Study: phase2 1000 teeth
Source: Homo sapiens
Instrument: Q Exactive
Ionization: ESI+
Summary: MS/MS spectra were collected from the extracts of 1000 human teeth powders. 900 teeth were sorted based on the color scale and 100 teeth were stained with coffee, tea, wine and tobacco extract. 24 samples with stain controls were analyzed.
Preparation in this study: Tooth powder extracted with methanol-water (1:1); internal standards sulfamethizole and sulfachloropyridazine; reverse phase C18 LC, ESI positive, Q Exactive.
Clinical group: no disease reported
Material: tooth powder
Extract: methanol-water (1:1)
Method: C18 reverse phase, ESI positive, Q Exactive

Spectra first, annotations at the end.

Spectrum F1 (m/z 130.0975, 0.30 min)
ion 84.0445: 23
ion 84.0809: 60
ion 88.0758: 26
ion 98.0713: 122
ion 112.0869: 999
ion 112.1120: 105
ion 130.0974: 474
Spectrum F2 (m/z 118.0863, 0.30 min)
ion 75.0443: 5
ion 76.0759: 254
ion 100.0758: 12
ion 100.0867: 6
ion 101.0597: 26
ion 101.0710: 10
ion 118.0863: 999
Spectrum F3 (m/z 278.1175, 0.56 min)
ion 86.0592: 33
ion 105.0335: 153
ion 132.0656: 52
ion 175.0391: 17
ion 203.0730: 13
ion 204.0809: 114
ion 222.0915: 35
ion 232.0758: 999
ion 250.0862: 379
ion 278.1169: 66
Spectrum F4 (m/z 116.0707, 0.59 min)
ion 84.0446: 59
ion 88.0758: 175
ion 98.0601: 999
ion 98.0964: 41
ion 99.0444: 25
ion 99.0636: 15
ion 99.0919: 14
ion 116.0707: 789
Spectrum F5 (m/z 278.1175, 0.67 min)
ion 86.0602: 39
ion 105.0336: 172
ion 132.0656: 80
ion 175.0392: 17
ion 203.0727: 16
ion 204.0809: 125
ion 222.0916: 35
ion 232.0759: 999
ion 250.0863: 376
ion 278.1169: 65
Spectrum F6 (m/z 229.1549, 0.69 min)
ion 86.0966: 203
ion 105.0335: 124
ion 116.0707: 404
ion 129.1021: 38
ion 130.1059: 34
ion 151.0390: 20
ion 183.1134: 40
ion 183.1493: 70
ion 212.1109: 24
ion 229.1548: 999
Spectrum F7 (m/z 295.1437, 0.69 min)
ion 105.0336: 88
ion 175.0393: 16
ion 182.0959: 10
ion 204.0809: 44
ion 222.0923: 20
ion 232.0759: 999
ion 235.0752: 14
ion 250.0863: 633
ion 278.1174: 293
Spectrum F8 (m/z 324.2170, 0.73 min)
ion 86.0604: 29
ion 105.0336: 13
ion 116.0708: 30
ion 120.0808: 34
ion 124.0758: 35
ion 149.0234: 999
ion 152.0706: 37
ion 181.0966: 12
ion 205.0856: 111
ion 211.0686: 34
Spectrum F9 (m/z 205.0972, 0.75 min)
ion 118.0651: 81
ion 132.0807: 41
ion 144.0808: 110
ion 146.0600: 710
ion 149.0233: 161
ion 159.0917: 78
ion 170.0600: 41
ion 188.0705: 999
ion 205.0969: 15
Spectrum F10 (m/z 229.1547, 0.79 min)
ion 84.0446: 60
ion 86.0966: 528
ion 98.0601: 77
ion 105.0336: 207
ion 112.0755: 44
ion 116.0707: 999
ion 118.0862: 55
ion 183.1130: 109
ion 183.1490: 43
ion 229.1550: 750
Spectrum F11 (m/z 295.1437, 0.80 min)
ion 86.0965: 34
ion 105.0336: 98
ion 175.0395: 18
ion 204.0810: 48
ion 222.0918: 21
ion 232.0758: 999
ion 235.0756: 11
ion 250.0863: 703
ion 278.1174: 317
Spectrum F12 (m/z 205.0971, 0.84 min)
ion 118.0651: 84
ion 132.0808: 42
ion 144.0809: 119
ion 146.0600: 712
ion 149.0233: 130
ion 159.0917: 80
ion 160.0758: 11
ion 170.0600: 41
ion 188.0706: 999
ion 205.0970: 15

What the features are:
F1 (130.0975): Fragment formulas: 112.0869 C5H10N3+, 98.0713 C4H8N3+. Composition C5H12N3O+; not identified further.
Structure candidates for C5H11N3O [M+H]+, most likely first: 4-guanidinobutanal, N=C(N)NCCCC=O: 0.25 | 2-hydroxypyrrolidine-1-carboximidamide, N=C(N)N1CCCC1O: 0.09 | CN1C(N)=NCCC1O (in silico): 0.04 | 2-(4,5-dihydro-1H-imidazol-2-ylamino)ethanol, OCCNC1=NCCN1: 0.04 | 2-(2-amino-4,5-dihydroimidazol-1-yl)ethanol, NC1=NCCN1CCO: 0.04 | other: 0.54
F2 (118.0863): Composition C5H12NO2+; not identified further.
F3 (278.1175): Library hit: Ethyl 2-cyano-3,3-diphenylacrylate; C18H15NO2; [M+H]+; c1ccccc1C(=C(C#N)C(=O)OCC)c1ccccc1.
F4 (116.0707): Composition C5H10NO2+; not identified further.
F5 (278.1175): C18H15NO2, seen as [M+H]+. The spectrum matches Ethyl 2-cyano-3,3-diphenylacrylate, CCOC(=O)C(C#N)=C(c1ccccc1)c1ccccc1 (MSI level 2). Co-elutes with F7, which gives this ion as a fragment: possibly formed in the source.
F6 (229.1549): Likely formula C11H20N2O3 ([M+H]+, ion C11H21N2O3+).
Structure candidates for C11H20N2O3 [M+H]+, most likely first: Leucylproline, CC(C)CC(N)C(=O)N1CCCC1C(=O)O: 0.05 | Pro-ile, CCC(C)C(NC(=O)C1CCCN1)C(=O)O: 0.04 | H-Ile-Pro-OH, CCC(C)C(N)C(=O)N1CCCC1C(=O)O: 0.04 | other: 0.87
F7 (295.1437): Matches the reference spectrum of Ethyl 2-cyano-3,3-diphenylacrylate. Formula C18H15NO2, ion [M+NH4]+, structure CCOC(=O)C(C#N)=C(c1ccccc1)c1ccccc1.
F8 (324.2170): Composition C18H30NO4+; not identified further.
F9 (205.0972): Peaks explained: 188.0705 C11H10NO2+, 170.0600 C11H8NO+, 159.0917 C10H11N2+, 146.0600 C9H8NO+, 144.0808 C10H10N+, 118.0651 C8H8N+. Putatively Tryptophan (C11H12N2O2, [M+H]+): NC(Cc1c[nH]c2ccccc12)C(=O)O The spectrum does not separate it from O=C(O)CNCc1c[nH]c2ccccc12.
F10 (229.1547): Main product ions: 183.1130 C9H15N2O2+, 116.0707 C5H10NO2+, 105.0336 C7H5O+, 98.0601 C5H8NO+, 86.0966 C5H12N+, 84.0446 C4H6NO+. Likely formula C11H20N2O3 ([M+H]+, ion C11H21N2O3+).
Structure candidates for C11H20N2O3 [M+H]+, most likely first: Leucylproline, CC(C)CC(N)C(=O)N1CCCC1C(=O)O: 0.05 | Pro-ile, CCC(C)C(NC(=O)C1CCCN1)C(=O)O: 0.04 | H-Ile-Pro-OH, CCC(C)C(N)C(=O)N1CCCC1C(=O)O: 0.04 | other: 0.87
F11 (295.1437): Putatively Ethyl 2-cyano-3,3-diphenylacrylate (C18H15NO2, [M+NH4]+): C(C)OC(=O)C(C#N)=C(c1ccccc1)c1ccccc1
F12 (205.0971): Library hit: Tryptophan; C11H12N2O2; [M+H]+; NC(Cc1c[nH]c2ccccc12)C(=O)O. Alternative with the same formula: O=C(O)CNCc1c[nH]c2ccccc12.
